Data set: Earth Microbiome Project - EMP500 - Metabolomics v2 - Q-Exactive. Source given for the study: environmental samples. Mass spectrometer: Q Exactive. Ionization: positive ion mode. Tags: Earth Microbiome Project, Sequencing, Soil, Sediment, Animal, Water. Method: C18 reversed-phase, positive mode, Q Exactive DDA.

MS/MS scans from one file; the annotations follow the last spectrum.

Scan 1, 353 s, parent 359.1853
{57.070=19 <C4H9+>; 95.012=1; 97.065=3 <C6H9O+>; 109.065=1; 120.901=1; 121.102=1; 123.081=1; 135.080=2 <C9H11O+>; 137.023=3 <C7H5O3+>; 139.039=2 <C7H7O3+>; 149.060=1; 149.096=3 <C10H13O+>; 150.104=16 <C10H14O+•>; 151.076=2 <C9H11O2+>; 163.111=2 <C11H15O+>; 193.086=31 <C11H13O3+>; 195.066=1; 201.054=3 <C12H9O3+>; 203.070=2 <C12H11O3+>; 205.086=2 <C12H13O3+>; 215.070=5 <C13H11O3+>; 229.049=2 <C13H9O4+>; 229.123=1; 243.102=2 <C15H15O3+>; 257.117=23 <C16H17O3+>; 259.133=5 <C16H19O3+>; 261.112=4 <C15H17O4+ loss of C6H10O>; 285.112=28 <C17H17O4+ loss of C4H10O>; 285.184=1; 299.163=1; 303.123=31 <C17H19O5+ loss of C4H8>; 313.179=3 <C20H25O3+ loss of CH2O2>; 317.175=4 <C19H25O4+ loss of C2H2O>; 331.192=1 <C20H27O4+ loss of CO>; 341.175=10 <C21H25O4+ loss of H2O>; 359.185=100 <precursor>}
Scan 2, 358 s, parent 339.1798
{57.070=87 <C4H9+>; 69.070=17 <C5H9+>; 81.070=8 <C6H9+>; 83.049=10 <C5H7O+>; 83.086=7 <C6H11+>; 95.086=11 <C7H11+>; 97.065=17 <C6H9O+>; 99.081=8 <C6H11O+>; 107.085=7 <C8H11+>; 109.101=12 <C8H13+>; 111.080=9 <C7H11O+>; 115.075=8 <C6H11O2+>; 123.080=18 <C8H11O+>; 127.075=9 <C7H11O2+>; 127.112=8 <C8H15O+>; 135.080=7 <C9H11O+>; 137.096=9 <C9H13O+>; 139.075=10 <C8H11O2+>; 149.096=19 <C10H13O+>; 153.054=10 <C8H9O3+>; 153.091=11 <C9H13O2+>; 155.107=12 <C9H15O2+>; 163.076=17 <C10H11O2+>; 165.091=10 <C10H13O2+>; 167.107=60 <C10H15O2+>; 177.090=12 <C11H13O2+>; 179.106=15 <C11H15O2+>; 181.049=10 <C9H9O4+>; 181.085=25 <C10H13O3+>; 195.102=37 <C11H15O3+>; 207.138=10 <C13H19O2+>; 209.153=12 <C13H21O2+>; 223.097=12 <C12H15O4+>; 241.107=15 <C12H17O5+ loss of C6H10O>; 269.174=8 <C15H25O4+ loss of C3H2O2>; 339.184=100 <precursor>}
Scan 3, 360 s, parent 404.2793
{57.070=45 <C4H9+>; 135.080=2; 145.065=2; 187.039=3; 189.902=2; 201.127=10 <C14H17O+>; 205.050=10 <C11H9O4+>; 211.111=3; 213.129=2; 215.106=2; 219.175=4 <C15H23O+>; 228.114=2; 229.123=5 <C15H17O2+>; 231.138=6 <C15H19O2+>; 233.154=3; 245.117=5 <C15H17O3+>; 247.134=2; 255.138=8; 257.116=14; 261.113=7 <C15H17O4+>; 271.169=6 <C18H23O2+>; 275.127=10 <C16H19O4+>; 283.169=3; 284.177=3; 287.200=23 <C19H27O2+>; 295.170=5; 313.179=72; 327.230=10; 331.191=22 <C20H27O4+ loss of C4H11N>; 343.263=4 <C23H35O2+ loss of CH3NO2>; 348.218=12 <C20H30NO4+ loss of C4H8>; 356.901=2; 369.242=100 <C24H33O3+ loss of H2O + NH3>; 386.269=3; 387.254=11 <C24H35O4+ loss of NH3>; 404.279=44 <precursor>}
Scan 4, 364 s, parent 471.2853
{69.070=3; 70.065=40 <C4H8N+>; 109.102=3; 116.071=100 <C5H10NO2+>; 120.081=48 <C8H10N+>; 146.060=4 <C9H8NO+>; 153.128=4; 163.148=5 <C12H19+>; 181.159=4 <C12H21O+>; 209.153=4 <C13H21O2+>; 218.117=5 <C13H16NO2+>; 232.132=4; 305.794=4; 328.228=33 <C21H30NO2+>; 356.221=8 <C22H30NO3+>}
Scan 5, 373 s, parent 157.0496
{55.055=29 <C4H7+>; 57.935=2; 65.039=4; 67.055=6 <C5H7+ loss of C2H2O4>; 74.938=12; 83.049=100 <C5H7O+ loss of C2H2O3>; 84.968=2; 92.948=6; 93.034=4 <C6H5O+ loss of CH2O2 + H2O>; 95.049=9 <C6H7O+ loss of CH2O3>; 98.028=2; 110.959=2; 111.044=43 <C6H7O2+ loss of CH2O2>; 115.964=39; 121.028=3; 133.975=25; 139.039=15 <C7H7O3+ loss of H2O>; 157.049=4 <precursor>}
Scan 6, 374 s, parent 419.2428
{55.055=2; 57.070=100 <C4H9+>; 69.070=2; 81.070=3; 83.086=3; 91.054=1; 93.070=5 <C7H9+>; 95.086=2; 97.101=3; 98.105=1; 107.085=1; 111.080=81 <C7H11O+>; 121.101=2; 123.117=2; 135.117=2; 163.112=2; 165.127=1; 205.123=1; 207.102=2; 233.153=1; 261.185=2; 317.175=5 <C19H25O4+>; 320.305=1; 335.185=18 <C19H27O5+ loss of C5H8O>; 337.329=2; 357.243=1; 401.231=2}
Scan 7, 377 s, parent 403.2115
{57.070=43 <C4H9+>; 105.070=8 <C8H9+>; 107.086=15 <C8H11+>; 121.101=18 <C9H13+>; 123.117=13 <C9H15+>; 135.117=10 <C10H15+>; 139.112=22 <C9H15O+>; 140.047=56 <C7H8O3+•>; 149.096=21 <C10H13O+>; 151.075=9 <C9H11O2+>; 153.055=35 <C8H9O3+>; 153.091=16 <C9H13O2+>; 165.091=9 <C10H13O2+>; 167.107=100 <C10H15O2+>; 169.086=15 <C9H13O3+>; 177.091=21 <C11H13O2+>; 179.070=10 <C10H11O3+>; 179.106=25 <C11H15O2+>; 193.086=12 <C11H13O3+>; 195.102=9 <C11H15O3+>; 196.110=20 <C11H16O3+•>; 208.109=10 <C12H16O3+•>; 209.117=72 <C12H17O3+>; 219.101=23 <C13H15O3+>; 235.134=16 <C14H19O3+>; 257.117=7 <C16H17O3+>; 271.169=10 <C18H23O2+>; 287.127=8; 299.165=9 <C19H23O3+>; 303.122=15 <C17H19O5+>; 313.180=10 <C20H25O3+ loss of C3H6O3>; 329.138=17 <C19H21O5+ loss of C4H10O>; 347.148=18 <C19H23O6+ loss of C4H8>; 359.186=16 <C21H27O5+ loss of C2H4O>; 361.201=8 <C21H29O5+ loss of C2H2O>; 403.209=65 <precursor>}
Scan 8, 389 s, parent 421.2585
{57.070=38 <C4H9+>; 83.086=1; 97.065=3; 135.116=1; 151.039=3; 151.076=1; 151.111=2; 165.054=1; 165.128=2; 174.198=2; 175.112=2; 175.148=4 <C13H19+>; 177.091=6 <C11H13O2+>; 177.785=2; 179.107=2; 191.107=7 <C12H15O2+>; 193.159=4 <C13H21O+>; 203.108=2; 207.102=9 <C12H15O3+>; 210.145=2; 221.154=43 <C14H21O2+>; 221.246=2; 263.164=100 <C16H23O3+>; 275.166=2; 301.215=2; 305.174=12 <C18H25O4+>; 361.235=2; 379.250=3; 403.249=2; 421.255=2 <precursor>}

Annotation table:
1 (359.1853): The ion is C21H27O5+.
2 (339.1798): The ion is C18H27O6+. (p = 0.91)
3 (404.2793): The ion is C24H38NO4+. (p = 0.95)
4 (471.2853): Likely formula C27H38N2O5 ([M+H]+, ion C27H39N2O5+). (p = 0.92)
5 (157.0496): The ion is C7H9O4+. (p = 1.00)
6 (419.2428): Ion formula probably C24H35O6+. (p = 0.69)
7 (403.2115): The ion is C23H31O6+.
8 (421.2585): The ion is C24H37O6+.
